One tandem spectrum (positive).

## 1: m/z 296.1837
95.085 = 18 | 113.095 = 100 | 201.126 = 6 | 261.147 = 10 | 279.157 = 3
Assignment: Composition C16H26NO4+; not identified further. Confidence 1.00. Retention time: 9.1 min.
Assigned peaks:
  95.085 C7H11+
  113.095 C7H13O+
  201.126 C14H17O+ (loss of C2H9NO3)
  261.147 C16H21O3+ (loss of H2O + NH3)

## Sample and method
Source given for the study: environmental samples
Acquired on: Q Exactive
Study design: Non-targeted LC-MS/MS of seawater dissolved organic matter and sea spray aerosol from a mesocosm experiment with induced phytoplankton blooms. Samples come from three blooms and replicate mesocosm tanks (MART A, B, C), with filter, PPL and methanol blanks.
Sample metadata: bloom: 3; material: seawater dissolved organic matter; setting: BEAST 2018 mesocosm experiment; extract: PPL solid-phase extraction
Study: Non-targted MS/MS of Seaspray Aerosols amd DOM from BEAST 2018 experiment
Tags: DOM, Seaspray, Aerosol
MassIVE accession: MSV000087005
